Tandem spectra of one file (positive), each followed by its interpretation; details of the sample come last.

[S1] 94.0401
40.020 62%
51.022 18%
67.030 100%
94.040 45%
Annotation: C4H4N3+; most likely C4H3N3 as [M+H]+. No structure assigned.
Annotated peaks: 94.040: precursor; 67.030: C3H3N2+ loss of HCN
Candidates for C4H3N3 [M+H]+, with the chance of each: 2-(cyanomethylideneamino)acetonitrile, N#CC=NCC#N: 0.08; 1H-imidazole-5-carbonitrile, N#Cc1cnc[nH]1: 0.04; 2-(aminomethylidene)propanedinitrile, N#CC(C#N)=CN: 0.03; none of these: 0.85

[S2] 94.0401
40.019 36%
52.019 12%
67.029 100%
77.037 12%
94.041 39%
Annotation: C4H4N3+; most likely C4H3N3 as [M+H]+. No structure assigned.
Annotated peaks: 94.041: precursor; 67.029: C3H3N2+ loss of HCN; 40.019: C2H2N+ loss of C2H2N2
Candidates for C4H3N3 [M+H]+, with the chance of each: 1H-imidazole-5-carbonitrile, N#Cc1cnc[nH]1: 0.08; 2-(aminomethylidene)propanedinitrile, N#CC(C#N)=CN: 0.07; none of these: 0.85

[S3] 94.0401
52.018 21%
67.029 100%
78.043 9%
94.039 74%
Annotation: C4H4N3+; most likely C4H3N3 as [M+H]+. No structure assigned.
Annotated peaks: 94.039: precursor; 67.029: C3H3N2+ loss of HCN; 52.018: C3H2N+ loss of CH2N2
Candidates for C4H3N3 [M+H]+, with the chance of each: 2-(aminomethylidene)propanedinitrile, N#CC(C#N)=CN: 0.13; 2-cyanoethenylcyanamide, N#CC=CNC#N: 0.10; imidazole-1-carbonitrile, N#Cn1ccnc1: 0.04; 1H-imidazole-5-carbonitrile, N#Cc1cnc[nH]1: 0.04; none of these: 0.69

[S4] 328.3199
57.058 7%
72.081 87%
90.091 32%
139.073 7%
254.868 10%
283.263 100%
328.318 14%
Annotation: C20H42NO2+; most likely C20H41NO2 as [M+H]+. No structure assigned. Class: Fatty Acyls.
Annotated peaks: 328.318: precursor; 283.263: C18H35O2+ loss of C2H7N; 90.091: C4H12NO+; 72.081: C4H10N+
Candidates for C20H41NO2 [M+H]+, with the chance of each: 2-(dimethylamino)ethyl hexadecanoate, CCCCCCCCCCCCCCCC(=O)OCCN(C)C: 0.16; 1-(dimethylamino)ethyl hexadecanoate, CCCCCCCCCCCCCCCC(=O)OC(C)N(C)C: 0.09; none of these: 0.75

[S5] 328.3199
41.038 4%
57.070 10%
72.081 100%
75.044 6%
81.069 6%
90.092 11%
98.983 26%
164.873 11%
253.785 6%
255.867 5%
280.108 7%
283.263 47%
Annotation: C20H42NO2+; most likely C20H41NO2 as [M+H]+. No structure assigned. Class: Fatty Acyls.
Annotated peaks: 283.263: C18H35O2+ loss of C2H7N; 90.092: C4H12NO+; 81.069: C6H9+; 75.044: C3H7O2+; 72.081: C4H10N+; 57.070: C4H9+; 41.038: C3H5+
Candidates for C20H41NO2 [M+H]+, with the chance of each: 2-(dimethylamino)ethyl hexadecanoate, CCCCCCCCCCCCCCCC(=O)OCCN(C)C: 0.16; 1-(dimethylamino)ethyl hexadecanoate, CCCCCCCCCCCCCCCC(=O)OC(C)N(C)C: 0.09; none of these: 0.75

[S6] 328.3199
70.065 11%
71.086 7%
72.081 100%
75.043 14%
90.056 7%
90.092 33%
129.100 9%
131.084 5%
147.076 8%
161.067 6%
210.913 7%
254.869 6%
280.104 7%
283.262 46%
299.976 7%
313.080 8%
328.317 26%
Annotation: C20H42NO2+; most likely C20H41NO2 as [M+H]+. No structure assigned. Class: Fatty Acyls.
Annotated peaks: 328.317: precursor; 283.262: C18H35O2+ loss of C2H7N; 90.092: C4H12NO+; 75.043: C3H7O2+; 72.081: C4H10N+; 71.086: C5H11+; 70.065: C4H8N+
Candidates for C20H41NO2 [M+H]+, with the chance of each: 1-(dimethylamino)ethyl hexadecanoate, CCCCCCCCCCCCCCCC(=O)OC(C)N(C)C: 0.25; 2-(dimethylamino)ethyl hexadecanoate, CCCCCCCCCCCCCCCC(=O)OCCN(C)C: 0.17; none of these: 0.58

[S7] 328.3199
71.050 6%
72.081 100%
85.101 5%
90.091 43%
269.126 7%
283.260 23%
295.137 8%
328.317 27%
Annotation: Composition C20H42NO2+; not identified further.
Annotated peaks: 328.317: precursor; 90.091: C4H12NO+; 85.101: C6H13+; 72.081: C4H10N+; 71.050: C4H7O+

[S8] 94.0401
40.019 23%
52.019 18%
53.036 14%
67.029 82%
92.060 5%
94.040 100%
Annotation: C4H4N3+; most likely C4H3N3 as [M+H]+. No structure assigned.
Annotated peaks: 94.040: precursor; 67.029: C3H3N2+ loss of HCN; 52.019: C3H2N+ loss of CH2N2; 40.019: C2H2N+ loss of C2H2N2
Candidates for C4H3N3 [M+H]+, with the chance of each: 1H-imidazole-5-carbonitrile, N#Cc1cnc[nH]1: 0.08; 2-(aminomethylidene)propanedinitrile, N#CC(C#N)=CN: 0.07; none of these: 0.85

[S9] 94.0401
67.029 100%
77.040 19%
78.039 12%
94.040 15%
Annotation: C4H4N3+; most likely C4H3N3 as [M+H]+. No structure assigned.
Annotated peaks: 94.040: precursor; 67.029: C3H3N2+ loss of HCN
Candidates for C4H3N3 [M+H]+, with the chance of each: 2-(aminomethylidene)propanedinitrile, N#CC(C#N)=CN: 0.13; 2-cyanoethenylcyanamide, N#CC=CNC#N: 0.10; imidazole-1-carbonitrile, N#Cn1ccnc1: 0.04; 1H-imidazole-5-carbonitrile, N#Cc1cnc[nH]1: 0.04; none of these: 0.69

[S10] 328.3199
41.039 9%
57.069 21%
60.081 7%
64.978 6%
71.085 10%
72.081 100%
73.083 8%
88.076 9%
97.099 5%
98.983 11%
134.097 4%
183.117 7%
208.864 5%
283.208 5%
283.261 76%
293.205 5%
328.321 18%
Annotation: C20H42NO2+; most likely C20H41NO2 as [M+H]+. No structure assigned.
Annotated peaks: 328.321: precursor; 283.261: C18H35O2+ loss of C2H7N; 88.076: C4H10NO+; 72.081: C4H10N+; 71.085: C5H11+; 60.081: C3H10N+; 57.069: C4H9+; 41.039: C3H5+
Candidates for C20H41NO2 [M+H]+, with the chance of each: 2-(dimethylamino)ethyl hexadecanoate, CCCCCCCCCCCCCCCC(=O)OCCN(C)C: 0.15; 1-(dimethylamino)ethyl hexadecanoate, CCCCCCCCCCCCCCCC(=O)OC(C)N(C)C: 0.07; none of these: 0.78

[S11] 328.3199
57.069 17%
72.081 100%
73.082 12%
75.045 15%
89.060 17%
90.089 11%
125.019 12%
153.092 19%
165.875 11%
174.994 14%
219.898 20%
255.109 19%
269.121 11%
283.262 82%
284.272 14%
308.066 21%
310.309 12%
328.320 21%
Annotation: Composition C20H42NO2+; not identified further.
Annotated peaks: 328.320: precursor; 310.309: C20H40NO+ loss of H2O; 283.262: C18H35O2+ loss of C2H7N; 75.045: C3H7O2+; 72.081: C4H10N+; 57.069: C4H9+

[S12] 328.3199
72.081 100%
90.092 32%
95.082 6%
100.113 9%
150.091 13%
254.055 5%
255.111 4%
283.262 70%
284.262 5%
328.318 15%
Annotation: C20H42NO2+; most likely C20H41NO2 as [M+H]+. No structure assigned. Class: Fatty Acyls.
Annotated peaks: 328.318: precursor; 283.262: C18H35O2+ loss of C2H7N; 90.092: C4H12NO+; 72.081: C4H10N+
Candidates for C20H41NO2 [M+H]+, with the chance of each: 2-(dimethylamino)ethyl hexadecanoate, CCCCCCCCCCCCCCCC(=O)OCCN(C)C: 0.16; 1-(dimethylamino)ethyl hexadecanoate, CCCCCCCCCCCCCCCC(=O)OC(C)N(C)C: 0.09; none of these: 0.75

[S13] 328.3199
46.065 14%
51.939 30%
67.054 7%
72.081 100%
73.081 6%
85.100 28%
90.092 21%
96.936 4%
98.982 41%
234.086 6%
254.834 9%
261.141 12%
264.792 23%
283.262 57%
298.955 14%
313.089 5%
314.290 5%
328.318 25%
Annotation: Composition C20H42NO2+; not identified further.
Annotated peaks: 328.318: precursor; 283.262: C18H35O2+ loss of C2H7N; 90.092: C4H12NO+; 85.100: C6H13+; 72.081: C4H10N+; 67.054: C5H7+; 46.065: C2H8N+

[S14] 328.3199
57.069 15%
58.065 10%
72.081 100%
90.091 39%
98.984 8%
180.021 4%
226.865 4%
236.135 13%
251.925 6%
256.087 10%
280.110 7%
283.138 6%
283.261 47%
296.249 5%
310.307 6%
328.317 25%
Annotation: C20H42NO2+; most likely C20H41NO2 as [M+H]+. No structure assigned.
Annotated peaks: 328.317: precursor; 283.261: C18H35O2+ loss of C2H7N; 90.091: C4H12NO+; 72.081: C4H10N+; 58.065: C3H8N+; 57.069: C4H9+
Candidates for C20H41NO2 [M+H]+, with the chance of each: 2-(dimethylamino)ethyl hexadecanoate, CCCCCCCCCCCCCCCC(=O)OCCN(C)C: 0.15; 1-(dimethylamino)ethyl hexadecanoate, CCCCCCCCCCCCCCCC(=O)OC(C)N(C)C: 0.07; none of these: 0.78

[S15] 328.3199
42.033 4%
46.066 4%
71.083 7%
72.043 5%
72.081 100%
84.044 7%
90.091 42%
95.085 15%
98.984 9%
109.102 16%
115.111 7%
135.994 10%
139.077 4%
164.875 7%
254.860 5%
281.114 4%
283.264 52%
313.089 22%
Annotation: C20H42NO2+; most likely C20H41NO2 as [M+H]+. No structure assigned.
Annotated peaks: 283.264: C18H35O2+ loss of C2H7N; 115.111: C7H15O+; 109.102: C8H13+; 95.085: C7H11+; 90.091: C4H12NO+; 84.044: C4H6NO+; 72.081: C4H10N+; 46.066: C2H8N+; 42.033: C2H4N+
Candidates for C20H41NO2 [M+H]+, with the chance of each: 2-(dimethylamino)ethyl hexadecanoate, CCCCCCCCCCCCCCCC(=O)OCCN(C)C: 0.14; 1-(dimethylamino)ethyl hexadecanoate, CCCCCCCCCCCCCCCC(=O)OC(C)N(C)C: 0.07; none of these: 0.79

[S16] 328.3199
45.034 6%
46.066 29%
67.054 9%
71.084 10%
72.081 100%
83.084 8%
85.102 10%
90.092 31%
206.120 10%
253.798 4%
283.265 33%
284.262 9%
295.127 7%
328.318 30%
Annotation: Composition C20H42NO2+; not identified further.
Annotated peaks: 328.318: precursor; 90.092: C4H12NO+; 85.102: C6H13+; 72.081: C4H10N+; 67.054: C5H7+; 46.066: C2H8N+; 45.034: C2H5O+

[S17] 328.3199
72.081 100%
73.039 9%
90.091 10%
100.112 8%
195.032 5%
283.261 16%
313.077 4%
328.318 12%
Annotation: Composition C20H42NO2+; not identified further.
Annotated peaks: 328.318: precursor; 283.261: C18H35O2+ loss of C2H7N; 100.112: C6H14N+; 90.091: C4H12NO+; 72.081: C4H10N+

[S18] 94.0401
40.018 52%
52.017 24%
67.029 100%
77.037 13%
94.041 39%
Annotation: C4H4N3+; most likely C4H3N3 as [M+H]+. No structure assigned.
Annotated peaks: 94.041: precursor; 67.029: C3H3N2+ loss of HCN; 52.017: C3H2N+ loss of CH2N2; 40.018: C2H2N+ loss of C2H2N2
Candidates for C4H3N3 [M+H]+, with the chance of each: 1H-imidazole-5-carbonitrile, N#Cc1cnc[nH]1: 0.08; 2-(aminomethylidene)propanedinitrile, N#CC(C#N)=CN: 0.07; none of these: 0.85

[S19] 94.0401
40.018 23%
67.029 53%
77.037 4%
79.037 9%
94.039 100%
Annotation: C4H4N3+; most likely C4H3N3 as [M+H]+. No structure assigned.
Annotated peaks: 94.039: precursor; 67.029: C3H3N2+ loss of HCN; 40.018: C2H2N+ loss of C2H2N2
Candidates for C4H3N3 [M+H]+, with the chance of each: 1H-imidazole-5-carbonitrile, N#Cc1cnc[nH]1: 0.08; 2-(aminomethylidene)propanedinitrile, N#CC(C#N)=CN: 0.07; none of these: 0.85

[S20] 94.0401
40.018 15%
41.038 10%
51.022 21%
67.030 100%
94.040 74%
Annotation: C4H4N3+; most likely C4H3N3 as [M+H]+. No structure assigned.
Annotated peaks: 94.040: precursor; 67.030: C3H3N2+ loss of HCN; 40.018: C2H2N+ loss of C2H2N2
Candidates for C4H3N3 [M+H]+, with the chance of each: 2-(cyanomethylideneamino)acetonitrile, N#CC=NCC#N: 0.08; 1H-imidazole-5-carbonitrile, N#Cc1cnc[nH]1: 0.04; 2-(aminomethylidene)propanedinitrile, N#CC(C#N)=CN: 0.03; none of these: 0.85

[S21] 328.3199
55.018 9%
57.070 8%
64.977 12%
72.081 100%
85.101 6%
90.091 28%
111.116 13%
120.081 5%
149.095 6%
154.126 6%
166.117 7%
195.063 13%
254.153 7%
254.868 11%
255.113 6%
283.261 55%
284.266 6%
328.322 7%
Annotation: C20H42NO2+; most likely C20H41NO2 as [M+H]+. No structure assigned.
Annotated peaks: 328.322: precursor; 283.261: C18H35O2+ loss of C2H7N; 111.116: C8H15+; 90.091: C4H12NO+; 85.101: C6H13+; 72.081: C4H10N+; 57.070: C4H9+; 55.018: C3H3O+
Candidates for C20H41NO2 [M+H]+, with the chance of each: 2-(dimethylamino)ethyl hexadecanoate, CCCCCCCCCCCCCCCC(=O)OCCN(C)C: 0.14; 1-(dimethylamino)ethyl hexadecanoate, CCCCCCCCCCCCCCCC(=O)OC(C)N(C)C: 0.07; none of these: 0.79

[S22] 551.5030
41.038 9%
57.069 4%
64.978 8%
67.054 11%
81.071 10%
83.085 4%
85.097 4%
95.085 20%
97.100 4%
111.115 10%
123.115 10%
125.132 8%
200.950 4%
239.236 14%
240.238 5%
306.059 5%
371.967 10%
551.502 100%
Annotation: Composition C35H67O4+; not identified further.
Annotated peaks: 551.502: precursor; 239.236: C16H31O+; 125.132: C9H17+; 95.085: C7H11+; 83.085: C6H11+; 81.071: C6H9+; 67.054: C5H7+; 57.069: C4H9+; 41.038: C3H5+

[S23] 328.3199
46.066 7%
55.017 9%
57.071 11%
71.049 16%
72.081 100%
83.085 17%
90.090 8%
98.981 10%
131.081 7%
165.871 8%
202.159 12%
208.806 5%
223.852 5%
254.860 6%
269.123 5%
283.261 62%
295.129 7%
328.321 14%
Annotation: C20H42NO2+; most likely C20H41NO2 as [M+H]+. No structure assigned.
Annotated peaks: 328.321: precursor; 283.261: C18H35O2+ loss of C2H7N; 90.090: C4H12NO+; 83.085: C6H11+; 72.081: C4H10N+; 71.049: C4H7O+; 57.071: C4H9+; 55.017: C3H3O+; 46.066: C2H8N+
Candidates for C20H41NO2 [M+H]+, with the chance of each: 2-(dimethylamino)ethyl hexadecanoate, CCCCCCCCCCCCCCCC(=O)OCCN(C)C: 0.14; 1-(dimethylamino)ethyl hexadecanoate, CCCCCCCCCCCCCCCC(=O)OC(C)N(C)C: 0.07; none of these: 0.79

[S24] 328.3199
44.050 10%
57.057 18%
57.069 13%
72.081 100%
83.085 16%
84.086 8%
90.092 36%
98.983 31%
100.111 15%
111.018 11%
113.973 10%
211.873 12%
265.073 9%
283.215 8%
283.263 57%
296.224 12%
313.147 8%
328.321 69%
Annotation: Composition C20H42NO2+; not identified further.
Annotated peaks: 328.321: precursor; 283.263: C18H35O2+ loss of C2H7N; 100.111: C6H14N+; 90.092: C4H12NO+; 83.085: C6H11+; 72.081: C4H10N+; 57.069: C4H9+; 44.050: C2H6N+

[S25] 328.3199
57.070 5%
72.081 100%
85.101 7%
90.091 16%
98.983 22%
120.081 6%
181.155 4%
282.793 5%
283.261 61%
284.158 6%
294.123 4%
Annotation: C20H42NO2+; most likely C20H41NO2 as [M+H]+. No structure assigned.
Annotated peaks: 283.261: C18H35O2+ loss of C2H7N; 90.091: C4H12NO+; 85.101: C6H13+; 72.081: C4H10N+; 57.070: C4H9+
Candidates for C20H41NO2 [M+H]+, with the chance of each: 2-(dimethylamino)ethyl hexadecanoate, CCCCCCCCCCCCCCCC(=O)OCCN(C)C: 0.15; 1-(dimethylamino)ethyl hexadecanoate, CCCCCCCCCCCCCCCC(=O)OC(C)N(C)C: 0.07; none of these: 0.78

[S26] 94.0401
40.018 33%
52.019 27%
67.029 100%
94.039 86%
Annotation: C4H4N3+; most likely C4H3N3 as [M+H]+. No structure assigned.
Annotated peaks: 94.039: precursor; 67.029: C3H3N2+ loss of HCN; 52.019: C3H2N+ loss of CH2N2; 40.018: C2H2N+ loss of C2H2N2
Candidates for C4H3N3 [M+H]+, with the chance of each: 1H-imidazole-5-carbonitrile, N#Cc1cnc[nH]1: 0.08; 2-(aminomethylidene)propanedinitrile, N#CC(C#N)=CN: 0.07; none of these: 0.85

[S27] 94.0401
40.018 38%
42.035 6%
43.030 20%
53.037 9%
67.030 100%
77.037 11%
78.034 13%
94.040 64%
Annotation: C4H4N3+; most likely C4H3N3 as [M+H]+. No structure assigned.
Annotated peaks: 94.040: precursor; 67.030: C3H3N2+ loss of HCN; 40.018: C2H2N+ loss of C2H2N2
Candidates for C4H3N3 [M+H]+, with the chance of each: 1H-imidazole-5-carbonitrile, N#Cc1cnc[nH]1: 0.08; 2-(aminomethylidene)propanedinitrile, N#CC(C#N)=CN: 0.07; none of these: 0.85

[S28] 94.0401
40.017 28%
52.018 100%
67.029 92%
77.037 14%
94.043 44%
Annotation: C4H4N3+; most likely C4H3N3 as [M+H]+. No structure assigned.
Annotated peaks: 67.029: C3H3N2+ loss of HCN; 52.018: C3H2N+ loss of CH2N2; 40.017: C2H2N+ loss of C2H2N2
Candidates for C4H3N3 [M+H]+, with the chance of each: 1H-imidazole-5-carbonitrile, N#Cc1cnc[nH]1: 0.08; 2-(aminomethylidene)propanedinitrile, N#CC(C#N)=CN: 0.07; none of these: 0.85

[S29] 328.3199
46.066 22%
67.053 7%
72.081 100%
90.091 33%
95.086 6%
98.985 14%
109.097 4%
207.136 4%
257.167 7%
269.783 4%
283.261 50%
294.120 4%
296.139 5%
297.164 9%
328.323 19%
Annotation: C20H42NO2+; most likely C20H41NO2 as [M+H]+. No structure assigned.
Annotated peaks: 328.323: precursor; 283.261: C18H35O2+ loss of C2H7N; 95.086: C7H11+; 90.091: C4H12NO+; 72.081: C4H10N+; 67.053: C5H7+
Candidates for C20H41NO2 [M+H]+, with the chance of each: 2-(dimethylamino)ethyl hexadecanoate, CCCCCCCCCCCCCCCC(=O)OCCN(C)C: 0.15; 1-(dimethylamino)ethyl hexadecanoate, CCCCCCCCCCCCCCCC(=O)OC(C)N(C)C: 0.07; none of these: 0.78

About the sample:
Source: Homo sapiens
Instrument: 6545 Q-TOF LC/MS
Study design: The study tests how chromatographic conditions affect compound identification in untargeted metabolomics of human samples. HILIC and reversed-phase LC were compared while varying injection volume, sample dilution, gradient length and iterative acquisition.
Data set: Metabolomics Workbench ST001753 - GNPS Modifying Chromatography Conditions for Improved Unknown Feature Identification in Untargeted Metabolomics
Tags: GNPS
